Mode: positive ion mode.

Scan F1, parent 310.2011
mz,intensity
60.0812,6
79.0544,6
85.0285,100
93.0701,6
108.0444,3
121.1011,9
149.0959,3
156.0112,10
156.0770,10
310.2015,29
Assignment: acylcarnitine; CAR 10:3; C17H27NO4; [M+H]+. It comes off at 232 s.
Annotated peaks: 60.0812 = C3H10N+; 79.0544 = C6H7+; 85.0285 = C4H5O2+; 93.0701 = C7H9+; 121.1011 = C9H13+; 310.2015 = precursor

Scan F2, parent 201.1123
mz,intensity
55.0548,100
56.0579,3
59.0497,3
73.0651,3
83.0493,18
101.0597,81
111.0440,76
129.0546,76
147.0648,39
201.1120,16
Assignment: Composition C10H17O4+; not identified further. Estimated probability 1.00. It comes off at 234 s.
Annotated peaks: 55.0548 = C4H7+; 83.0493 = C5H7O+; 101.0597 = C5H9O2+; 111.0440 = C6H7O2+; 129.0546 = C6H9O3+; 147.0648 = C6H11O4+; 201.1120 = precursor

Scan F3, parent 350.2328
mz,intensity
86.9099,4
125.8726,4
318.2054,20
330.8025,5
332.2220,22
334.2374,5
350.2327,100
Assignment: Ion formula probably C20H32NO4+. Estimated probability 0.63. It comes off at 231 s.
Annotated peaks: 318.2054 = C19H28NO3+; 332.2220 = C20H30NO3+; 350.2327 = precursor

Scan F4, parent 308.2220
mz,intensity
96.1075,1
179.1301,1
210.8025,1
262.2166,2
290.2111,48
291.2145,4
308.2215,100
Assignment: Likely formula C18H29NO3 ([M+H]+, ion C18H30NO3+). Estimated probability 0.99. It comes off at 235 s.
Annotated peaks: 290.2111 = C18H28NO2+; 308.2215 = precursor
Candidates for C18H29NO3 [M+H]+, with the chance of each: 0.06 1-hydroxy-12-(5-hydroxy-6-methylpyridin-2-yl)dodecan-6-one, Cc1nc(CCCCCCC(=O)CCCCCO)ccc1O; 0.04 12-(4-hydroxyanilino)dodecanoic acid, O=C(O)CCCCCCCCCCCNc1ccc(O)cc1; 0.03 O=C(O)CC1(CN2CC3(CCCCC3)CC2=O)CCCCC1; 0.87 other

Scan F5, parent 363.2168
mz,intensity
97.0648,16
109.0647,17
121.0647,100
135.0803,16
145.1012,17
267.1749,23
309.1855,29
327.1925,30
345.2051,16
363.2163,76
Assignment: Hydrocortisone, C21H30O5, [M+H]+, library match (level 2). SMILES C1=C2CCC3C(C(O)CC4(C)C3CCC4(O)C(=O)CO)C2(C)CCC1=O. It comes off at 230 s.
Annotated peaks: 97.0648 = C6H9O+; 109.0647 = C7H9O+; 121.0647 = C8H9O+; 135.0803 = C9H11O+; 145.1012 = C11H13+; 267.1749 = C19H23O+; 309.1855 = C21H25O2+; 345.2051 = C21H29O4+; 363.2163 = precursor

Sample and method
Organism or sample type: Homo sapiens
Instrument: Q Exactive
Study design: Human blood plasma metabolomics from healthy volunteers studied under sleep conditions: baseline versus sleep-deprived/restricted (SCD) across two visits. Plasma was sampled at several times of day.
This injection: method: C18 positive mode Q Exactive; extract: methanol-water (4:1); material: blood plasma; clinical group: sleep deprivation; time: Visit1; sampling clock time: 11:15
Study: ONR Primary - Human-Plasma
Repository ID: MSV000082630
